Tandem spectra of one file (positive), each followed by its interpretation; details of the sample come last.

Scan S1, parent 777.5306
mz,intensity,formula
389.2682,100,C24H37O4+
371.2575,97,C24H35O3+
325.2523,42,C23H33O+
390.2720,31,
372.2617,24,
353.2483,17,C24H33O2+
326.2545,10,
335.2354,8,C24H31O+
147.1161,6,C11H15+
307.2408,4,C23H31+
373.2640,4,
199.1470,4,C15H19+
391.2739,4,
213.1625,3,
Ion formula C48H73O8+; adduct and structure open. Class: Steroids and steroid derivatives. Observed at 308 s.

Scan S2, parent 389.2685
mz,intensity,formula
371.2572,100,C24H35O3+ (loss of H2O)
325.2516,41,C23H33O+ (loss of CH2O2 + H2O)
372.2610,25,
353.2465,18,C24H33O2+ (loss of 2 H2O)
147.1152,13,
389.2682,9,C24H37O4+ (precursor)
326.2558,8,
145.0999,7,C11H13+
335.2372,6,C24H31O+ (loss of 3 H2O)
213.1634,5,C16H21+
307.2432,4,C23H31+ (loss of CH6O4)
199.1479,4,
354.2504,4,
171.1174,3,
Ion formula C24H37O4+; adduct and structure open. Class: Steroids and steroid derivatives. Observed at 309 s.

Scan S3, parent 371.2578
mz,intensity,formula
371.2580,100,C24H35O3+ (precursor)
325.2523,70,C23H33O+ (loss of CH2O2)
147.1167,27,C11H15+
353.2452,26,C24H33O2+ (loss of H2O)
145.1002,24,C11H13+
326.2535,23,
133.1024,10,
199.1482,9,C15H19+
148.1211,9,
335.2365,8,C24H31O+ (loss of 2 H2O)
135.1172,8,C10H15+
307.2415,7,C23H31+ (loss of CH2O2 + H2O)
197.1310,7,C15H17+
173.1324,6,C13H17+
Ion formula C24H35O3+; adduct and structure open. Class: Steroids and steroid derivatives. Observed at 309 s.

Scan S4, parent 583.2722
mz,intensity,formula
583.2703,100,C27H44NaO12+ (precursor)
201.1623,24,C15H21+
523.2495,20,C25H40NaO10+ (loss of C2H4O2)
581.2962,18,
463.2285,13,C23H36NaO8+
145.0987,8,
119.0805,8,
131.0838,5,
524.2490,5,
134.1053,4,
95.0842,4,
203.1658,4,
219.1720,4,C13H24NaO+
117.0678,3,
Ion formula C27H44NaO12+; adduct and structure open. Observed at 336 s.

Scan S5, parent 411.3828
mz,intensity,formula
109.1005,100,C8H13+
127.1114,16,C8H15O+
110.1036,10,
393.3701,5,C26H49O2+ (loss of H2O)
85.1035,3,
170.1231,3,
394.3730,3,
267.2388,2,
268.2753,2,
109.0799,2,
127.0862,2,
95.0850,2,
411.3788,2,C26H51O3+ (precursor)
192.1345,1,
Ion formula C26H51O3+; adduct and structure open. Class: Fatty Acyls. Observed at 501 s.

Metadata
Sample origin: Homo sapiens
Mass spectrometer: maXis impact HD
Material: stool (fecal swab)
Extract: 90% ethanol-water
Method: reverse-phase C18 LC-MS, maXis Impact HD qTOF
Project: American Gut Phase 1 - Metabolomics
Accession: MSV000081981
